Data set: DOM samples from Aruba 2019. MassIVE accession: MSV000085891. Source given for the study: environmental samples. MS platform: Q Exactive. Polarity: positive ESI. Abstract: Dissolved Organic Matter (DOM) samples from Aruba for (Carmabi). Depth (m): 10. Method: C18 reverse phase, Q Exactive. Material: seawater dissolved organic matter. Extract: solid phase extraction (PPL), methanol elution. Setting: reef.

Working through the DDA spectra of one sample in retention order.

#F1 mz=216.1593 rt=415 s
86.097=100(C5H12N+)  128.107=59(C7H14NO+ (piece *CN(CCCC)C(C)=O))  170.117=94(C9H16NO2+ (loss of C2H6O))  174.149=11(C9H20NO2+ (loss of C2H2O))  216.159=3(precursor)
Assignment: [M+H]+ of Ethyl 3-(N-butylacetamido)propionate (C11H21NO3); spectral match. C(CC(=O)OCC)N(CCCC)C(C)=O

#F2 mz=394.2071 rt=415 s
83.050=12(C5H7O+)  97.065=5(C6H9O+)  101.060=5(C5H9O2+)  111.044=50(C6H7O2+)  115.076=23(C6H11O2+)  129.055=21(C6H9O3+)  143.070=32(C7H11O3+)  155.070=55(C8H11O3+)  161.081=31(C7H13O4+)  173.081=80(C8H13O4+)
187.096=100(C9H15O4+)  199.096=3  217.107=56(C10H17O5+)  249.133=25(C11H21O6+)  359.188=3  377.151=2  377.195=2
Assignment: C17H32NO9+; most likely C17H28O9 as [M+NH4]+. No structure assigned. Class: Carboxylic acids and derivatives. Estimated probability 0.97.
Ranked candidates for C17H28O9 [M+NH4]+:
  COC(=O)CCCCC(=O)OCCOCCOC(=O)CCCCC(=O)O (in silico) (0.14)
  none of these (0.86)

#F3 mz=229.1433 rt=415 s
81.070=25(C6H9+)  91.055=12(C7H7+)  93.070=5(C7H9+)  95.086=6(C7H11+)  97.065=7(C6H9O+)  105.070=20(C8H9+)  107.086=8(C8H11+)  119.086=17(C9H11+)  121.101=12(C9H13+)  123.117=19(C9H15+)
133.101=6(C10H13+ (loss of C2H8O4))  147.117=100(C11H15+ (loss of CH6O4))  157.101=18(C12H13+ (loss of H8O4))  165.127=45(C11H17O+ (loss of CH2O2 + H2O))  175.112=21(C12H15O+ (loss of 3 H2O))  193.122=10(C12H17O2+ (loss of 2 H2O))  211.132=9  229.143=95(precursor)
Assignment: C12H20O4, [M+H]+: FA 12:2;O2 or an isomer (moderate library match). Only the carbons, unsaturation and extra oxygens of the chain are known. Compound class: fatty acid.

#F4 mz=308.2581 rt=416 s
84.081=8(C5H10N+)  86.061=8(C4H8NO+)  87.045=20(C4H7O2+)  98.060=17(C5H8NO+)  102.055=8(C4H8NO2+)  104.071=66(C4H10NO2+)  116.071=42(C5H10NO2+)  152.107=5(C9H14NO+)  170.117=43(C9H16NO2+)  172.133=46(C9H18NO2+)
184.133=22(C10H18NO2+)  238.180=34(C14H24NO2+ (loss of C5H10))  240.196=89(C14H26NO2+ (loss of C5H8))  245.154=4  273.148=9  290.177=9  291.159=8  308.258=100(precursor)
Assignment: Ion formula C19H34NO2+; adduct and structure open. Estimated probability 1.00.

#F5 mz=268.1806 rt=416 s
105.070=1  107.073=1  120.081=4(C8H10N+)  122.097=24(C8H12N+)  130.065=6(C9H8N+)  132.068=2  147.092=15(C9H11N2+)  148.075=1  205.123=1  223.133=1
224.107=1  233.117=1  236.130=1  250.152=1  250.180=1  251.128=2  251.154=6(C17H19N2+ (loss of NH3))  268.181=100(precursor)
Assignment: C17H22N3+; most likely C17H21N3 as [M+H]+. No structure assigned. Class: Benzene and substituted derivatives. Estimated probability 0.97.

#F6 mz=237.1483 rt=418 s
81.070=8(C6H9+)  83.050=19  105.070=7(C8H9+)  107.086=9(C8H11+)  111.044=100(C6H7O2+)  119.086=18(C9H11+)  121.101=25(C9H13+)  133.101=11(C10H13+)  137.096=12(C9H13O+)  159.117=27(C12H15+ (loss of C2H6O3))
161.096=8(C11H13O+ (loss of C3H8O2))  173.133=9(C13H17+ (loss of CH2O2 + H2O))  177.127=9(C12H17O+ (loss of C2H4O2))  179.107=21(C11H15O2+ (loss of C3H6O))  191.143=9  201.127=9(C14H17O+ (loss of 2 H2O))  219.138=27(C14H19O2+ (loss of H2O))  237.148=28(precursor)
Assignment: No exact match. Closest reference: 7-methylidene-10-oxo-4-propan-2-ylundec-5-enoic acid, C=C(C=CC(CCC(=O)O)C(C)C)CCC(C)=O ([M+H]+ 253.1798), shifted by -16.0313 (-CH4). Likely C14H20O3, observed as [M+H]+. Treat the relationship as a lead only.

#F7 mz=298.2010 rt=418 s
95.086=10(C7H11+)  107.086=9(C8H11+)  119.086=10(C9H11+)  123.044=17(C7H7O2+)  149.096=8(C10H13O+)  161.132=10(C12H17+)  189.128=10(C13H17O+)  191.107=15  217.122=14(C14H17O2+ (loss of C2H11NO2))  235.133=26(C14H19O3+ (loss of C2H9NO))
245.117=10  245.154=9(C16H21O2+ (loss of 2 H2O + NH3))  253.143=22(C14H21O4+ (loss of C2H7N))  263.129=19  263.163=17  280.190=100(C16H26NO3+ (loss of H2O))  281.139=21  281.175=17(C16H25O4+ (loss of NH3))
Assignment: Ion formula C16H28NO4+; adduct and structure open. Estimated probability 1.00.

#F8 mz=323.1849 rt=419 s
95.086=12(C7H11+)  107.086=15(C8H11+)  109.102=11(C8H13+)  121.102=14(C9H13+)  123.080=11(C8H11O+)  133.101=12(C10H13+)  159.117=15(C12H15+)  173.132=13(C13H17+)  209.081=42(C11H13O4+)  247.132=19(C15H19O3+ (loss of C3H8O2))
249.112=16(C14H17O4+ (loss of C4H10O))  259.132=11(C16H19O3+ (loss of C2H8O2))  259.170=21(C17H23O2+ (loss of CH2O2 + H2O))  265.142=16  287.164=27(C18H23O3+ (loss of 2 H2O))  305.139=15  305.175=34(C18H25O4+ (loss of H2O))  323.184=100(precursor)
Assignment: Ion formula C18H27O5+; adduct and structure open. Estimated probability 0.99.

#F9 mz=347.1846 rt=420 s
93.071=13(C7H9+)  95.086=12(C7H11+)  105.070=9(C8H9+)  107.086=11(C8H11+)  109.101=9(C8H13+)  119.086=9(C9H11+)  121.101=9(C9H13+)  157.101=12(C12H13+)  161.096=9(C11H13O+)  171.117=10(C13H15+)
175.112=10(C12H15O+)  255.138=9(C17H19O2+ (loss of C3H8O3))  283.169=20(C19H23O2+ (loss of CH2O2 + H2O))  301.179=13  311.164=14(C20H23O3+ (loss of 2 H2O))  329.137=18  329.175=30(C20H25O4+ (loss of H2O))  347.184=100(precursor)
Assignment: Ion formula C20H27O5+; adduct and structure open. Estimated probability 0.99.

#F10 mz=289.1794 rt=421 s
81.070=17(C6H9+)  93.070=17(C7H9+)  95.086=32(C7H11+)  107.086=17(C8H11+)  115.039=26(C5H7O3+)  119.086=20(C9H11+)  121.101=23(C9H13+)  133.101=18(C10H13+)  135.081=20(C9H11O+)  187.111=20(C13H15O+)
205.123=21(C13H17O2+ (loss of C5H8O))  225.165=30(C17H21+ (loss of CH2O2 + H2O))  229.159=19(C16H21O+ (loss of C2H4O2))  243.137=18  243.174=100(C17H23O+ (loss of CH2O2))  271.131=21  271.170=38(C18H23O2+ (loss of H2O))  289.180=98(precursor)
Assignment: Ion formula C18H25O3+; adduct and structure open. Estimated probability 0.99.

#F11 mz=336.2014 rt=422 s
83.050=4  101.060=100(C5H9O2+)  111.044=18(C6H7O2+)  129.055=18(C6H9O3+)  147.065=12(C6H11O4+)  201.112=3  229.107=9  243.102=3  247.117=34(C11H19O6+ (loss of C4H11NO))  300.161=3
301.147=2  301.179=2  319.153=6
Assignment: C15H30NO7+; most likely C15H26O7 as [M+NH4]+. No structure assigned. Estimated probability 0.91.
Ranked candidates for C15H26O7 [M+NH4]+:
  5-[6-(4-hydroxybutoxy)-6-oxohexanoyl]oxypentanoic acid, O=C(O)CCCCOC(=O)CCCCC(=O)OCCCCO (0.21)
  none of these (0.79)

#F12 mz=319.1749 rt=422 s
95.086=9(C7H11+)  101.060=100(C5H9O2+)  105.070=9(C8H9+)  111.044=24(C6H7O2+)  119.086=9(C9H11+)  121.101=10(C9H13+)  129.055=20(C6H9O3+)  133.101=9(C10H13+)  147.065=15(C6H11O4+)  157.101=8(C12H13+)
171.117=9(C13H15+)  185.133=9(C14H17+)  247.116=12  255.138=9  273.149=13  283.169=11  301.144=12  301.179=15
Assignment: Ion formula C15H27O7+; adduct and structure open. This ion alone may not settle the call. Estimated probability 0.95.

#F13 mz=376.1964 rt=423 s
85.029=14(C4H5O2+)  99.044=3  101.060=2  111.044=5(C6H7O2+)  127.039=5(C6H7O3+)  129.055=2  145.050=77(C6H9O4+)  213.112=100(C11H17O4+)  215.128=4(C11H19O4+)  231.123=16(C11H19O5+)
323.149=12(C17H23O6+ (loss of 2 H2O + NH3))  341.161=4  359.171=14(C17H27O8+ (loss of NH3))
Assignment: C17H30NO8+; most likely C17H26O8 as [M+NH4]+. No structure assigned. Estimated probability 0.97.

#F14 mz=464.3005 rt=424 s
76.040=10(C2H6NO2+)  157.101=8(C12H13+)  197.132=8(C15H17+)  199.148=12(C15H19+)  209.132=21(C16H17+)  225.164=8(C17H21+)  227.143=28(C16H19O+)  235.148=21(C18H19+)  243.138=15  253.159=20(C18H21O+)
307.242=17(C23H31+)  317.226=45(C24H29+)  335.237=100(C24H31O+)  353.247=39(C24H33O2+)  371.258=8  410.269=28(C26H36NO3+ (loss of 3 H2O))  428.280=34(C26H38NO4+ (loss of 2 H2O))  446.290=25(C26H40NO5+ (loss of H2O))
Assignment: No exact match. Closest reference: glycocholic acid, CC(CCC(=O)NCC(=O)O)C1CCC2C3C(O)CC4CC(O)CCC4(C)C3CC(O)C12C ([M+H]+ 466.3163), shifted by -2.0157 (-H2). So [M+H]+ of C26H41NO6. Reads as two fewer hydrogens (one more ring or double bond). Treat the relationship as a lead only.

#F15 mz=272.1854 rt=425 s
81.071=6(C6H9+)  95.086=14(C7H11+)  100.076=22(C5H10NO+)  109.101=15(C8H13+)  119.086=5(C9H11+)  121.102=3  128.071=5(C6H10NO2+)  137.096=19(C9H13O+)  151.148=5(C11H19+)  154.123=41(C9H16NO+)
209.154=4(C13H21O2+ (loss of CH5NO2))  215.165=3  219.138=8(C14H19O2+ (loss of 2 H2O + NH3))  226.180=100(C13H24NO2+ (loss of CH2O2))  237.149=9(C14H21O3+ (loss of H2O + NH3))  254.175=48(C14H24NO3+ (loss of H2O))  255.159=7(C14H23O4+ (loss of NH3))  272.187=5(precursor)
Assignment: C14H26NO4+; most likely C14H25NO4 as [M+H]+. No structure assigned. Estimated probability 0.79.

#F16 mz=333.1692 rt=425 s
81.071=20(C6H9+)  95.086=19(C7H11+)  109.101=15(C8H13+)  111.044=14(C6H7O2+)  119.086=16(C9H11+)  121.101=16(C9H13+)  133.101=13(C10H13+)  159.117=15(C12H15+)  171.117=13(C13H15+)  173.132=14(C13H17+)
185.133=14(C14H17+)  227.143=15(C16H19O+)  269.154=20(C18H21O2+ (loss of CH2O2 + H2O))  287.165=27(C18H23O3+ (loss of CH2O2))  297.148=15(C19H21O3+ (loss of 2 H2O))  315.160=35(C19H23O4+ (loss of H2O))  315.196=16  333.168=100(precursor)
Assignment: Ion formula C19H25O5+; adduct and structure open. Estimated probability 1.00.

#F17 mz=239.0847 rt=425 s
133.076=11(C8H9N2+)  151.032=3  179.027=100(C8H7N2OS+ (loss of C3H8O))  197.038=52(C8H9N2O2S+ (loss of C3H6))
Assignment: C11H15N2O2S+; most likely C11H14N2O2S as [M+H]+. No structure assigned. Estimated probability 1.00.
Ranked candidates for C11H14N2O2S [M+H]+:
  1-methyl-2-propan-2-ylsulfonylbenzimidazole, CC(C)S(=O)(=O)c1nc2ccccc2n1C (0.13)
  6-methyl-2-propan-2-ylsulfonyl-1H-benzimidazole, Cc1ccc2nc(S(=O)(=O)C(C)C)[nH]c2c1 (0.06)
  none of these (0.81)

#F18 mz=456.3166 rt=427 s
95.086=3  103.076=12(C5H11O2+)  107.086=4  115.076=5(C6H11O2+)  117.091=30(C6H13O2+)  121.101=3  131.070=100(C6H11O3+)  175.133=10(C9H19O3+)  185.104=5  186.107=3
189.112=4  205.123=2  233.174=4  357.207=3  403.172=3  403.212=3  421.184=3  439.289=3
Assignment: C21H46NO9+; most likely C21H42O9 as [M+NH4]+. No structure assigned. Estimated probability 0.95.
Ranked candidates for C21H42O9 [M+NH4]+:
  CC(O)COC(C)COC(C)COC(C)COC(C)COC(C)COC(C)C(=O)O (in silico) (0.19)
  CC(O)COC(C)COC(C)COC(C)COC(C)COC(C)COCCC(=O)O (0.08)
  none of these (0.73)

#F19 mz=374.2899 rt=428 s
81.071=6(C6H9+)  85.029=100(C4H5O2+)  95.086=6(C7H11+)  97.102=6(C7H13+)  107.086=4(C8H11+)  109.101=3  111.081=3  111.117=3  121.101=6(C9H13+)  123.081=4
135.116=3  144.102=3  167.107=3  177.164=11(C13H21+)  195.174=10(C13H23O+)  297.206=21(C17H29O4+ (loss of C3H11NO))  321.169=5  374.291=80(precursor)
Assignment: Lipid: CAR 13:0;O (C20H39NO5, [M+H]+).

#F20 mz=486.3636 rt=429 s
87.045=6(C4H7O2+)  97.065=5(C6H9O+)  101.060=10(C5H9O2+)  101.097=5(C6H13O+)  103.076=51(C5H11O2+)  107.086=6(C8H11+)  115.076=13(C6H11O2+)  117.091=100(C6H13O2+)  121.101=5(C9H13+)  123.081=5(C8H11O+)
161.117=19(C8H17O3+)  175.133=38(C9H19O3+)  219.159=5(C11H23O4+)  231.138=5(C15H19O2+)  233.175=13(C12H25O4+)  237.170=5(C11H25O5+)  295.212=5(C14H31O6+)  469.339=10(C23H49O9+ (loss of NH3))
Assignment: C23H52NO9+; most likely C23H48O9 as [M+NH4]+. No structure assigned. Estimated probability 0.97.
Ranked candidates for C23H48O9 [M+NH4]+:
  CC(O)COC(C)COC(C)COC(C)COC(C)COC(C)COC(C)COCCO (in silico) (0.06)
  CC(CO)OCC(C)OCC(C)OCC(C)OCC(C)OCC(C)OCC(C)OCCO (in silico) (0.05)
  none of these (0.89)

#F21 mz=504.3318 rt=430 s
81.070=5(C6H9+)  91.055=5(C7H7+)  93.071=9(C7H9+)  95.050=4(C6H7O+)  95.086=4  105.071=4  107.086=4(C8H11+)  109.065=7(C7H9O+)  109.102=5(C8H13+)  110.097=100(C7H12N+)
121.065=4  121.102=4(C9H13+)  135.081=5(C9H11O+)  175.075=4  175.112=4  430.333=5(C27H44NO3+ (loss of C2H2O3))  486.323=32  504.333=99(precursor)
Assignment: Ion formula C29H46NO6+; adduct and structure open. Estimated probability 1.00.

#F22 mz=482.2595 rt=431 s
83.050=11(C5H7O+)  97.065=5(C6H9O+)  111.044=54(C6H7O2+)  115.076=19(C6H11O2+)  127.076=3  129.055=22(C6H9O3+)  143.070=32(C7H11O3+)  155.070=90(C8H11O3+)  161.081=32(C7H13O4+)  173.081=45(C8H13O4+)
187.097=87(C9H15O4+)  199.096=7(C10H15O4+)  217.107=100(C10H17O5+)  249.133=24(C11H21O6+)  261.133=22(C12H21O6+)  403.197=12(C19H31O9+ (loss of C2H9NO2))  433.207=16(C20H33O10+ (loss of CH7NO))  447.196=3
Assignment: C21H40NO11+; most likely C21H36O11 as [M+NH4]+. No structure assigned. Estimated probability 0.95.

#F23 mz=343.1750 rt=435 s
83.050=10(C5H7O+)  101.060=26(C5H9O2+)  111.044=38(C6H7O2+)  129.055=31(C6H9O3+)  147.065=16(C6H11O4+)  197.117=3  215.128=100(C11H19O4+)
Assignment: Ion formula C17H27O7+; adduct and structure open. Estimated probability 0.96.

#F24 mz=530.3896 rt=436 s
87.045=10(C4H7O2+)  89.060=100(C4H9O2+)  95.086=5(C7H11+)  97.065=6(C6H9O+)  101.060=8(C5H9O2+)  105.071=4  109.065=5(C7H9O+)  109.102=5(C8H13+)  115.076=8(C6H11O2+)  117.091=53(C6H13O2+)
145.101=5(C11H13+)  147.102=27(C7H15O3+)  175.134=22(C9H19O3+)  205.144=15(C10H21O4+)  233.175=7(C12H25O4+)  235.048=4  405.158=5  449.223=6
Assignment: C25H56NO10+; most likely C25H52O10 as [M+NH4]+. No structure assigned. Class: Organooxygen compounds. Estimated probability 0.95.
Ranked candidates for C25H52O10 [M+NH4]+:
  CC(CO)OCC(C)OCC(C)OCC(C)OCC(C)OCC(C)OCC(C)OCCOCCO (in silico) (0.16)
  CC(O)COC(C)COC(C)COC(C)COC(C)COC(C)COC(C)COCCOCCO (in silico) (0.03)
  none of these (0.81)

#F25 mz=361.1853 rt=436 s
83.050=4(C5H7O+)  101.060=14(C5H9O2+)  111.044=24(C6H7O2+)  129.055=19(C6H9O3+)  147.065=11(C6H11O4+)  197.117=2  215.128=100(C11H19O4+)
Assignment: Ion formula C17H29O8+; adduct and structure open. Class: Carboxylic acids and derivatives. Estimated probability 0.98.

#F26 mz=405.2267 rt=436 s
157.101=5(C12H13+)  159.080=6(C11H11O+)  161.096=2  185.096=49(C13H13O+)  188.083=2  203.106=100(C13H15O2+)  215.106=3  215.128=3  267.174=13(C19H23O+)  285.185=4
387.216=30(C23H31O5+ (loss of H2O))
Assignment: Ion formula C23H33O6+; adduct and structure open. Estimated probability 1.00.

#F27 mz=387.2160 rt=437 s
157.101=3  159.080=29(C11H11O+)  185.096=100(C13H13O+)  197.096=6(C14H13O+)  211.112=3  252.151=9  267.174=18(C19H23O+)  387.216=8(precursor)
Assignment: Ion formula C23H31O5+; adduct and structure open. Estimated probability 0.99.

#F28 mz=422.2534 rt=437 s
100.113=3  101.024=4(C4H5O3+)  101.060=5(C5H9O2+)  111.044=7(C6H7O2+)  129.055=8(C6H9O3+)  147.065=5(C6H11O4+)  157.101=3  159.080=4(C11H11O+)  185.096=49(C13H13O+)  187.096=9(C9H15O4+)
201.112=3  203.107=100(C13H15O2+)  215.107=3  215.128=30(C11H19O4+)  267.174=15  285.185=6(C19H25O2+)  287.186=3  387.217=78(C23H31O5+ (loss of H2O + NH3))
Assignment: Ion formula probably C23H36NO6+. Estimated probability 0.88.

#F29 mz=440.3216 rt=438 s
87.081=2  97.065=22(C6H9O+)  99.081=3  101.096=2  107.086=2  115.076=100(C6H11O2+)  117.091=41(C6H13O2+)  142.086=3  173.118=6(C9H17O3+)  175.133=15(C9H19O3+)
231.159=5(C12H23O4+)  233.175=5(C12H25O4+)  341.175=2  359.185=3  387.177=3  405.188=4  422.247=2
Assignment: C21H46NO8+; most likely C21H42O8 as [M+NH4]+. No structure assigned. Class: Organooxygen compounds. Estimated probability 0.96.
Ranked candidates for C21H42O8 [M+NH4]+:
  CC(O)COC(C)COC(C)COC(C)COC(C)COC(C)COCC1CO1 (in silico) (0.13)
  none of these (0.87)
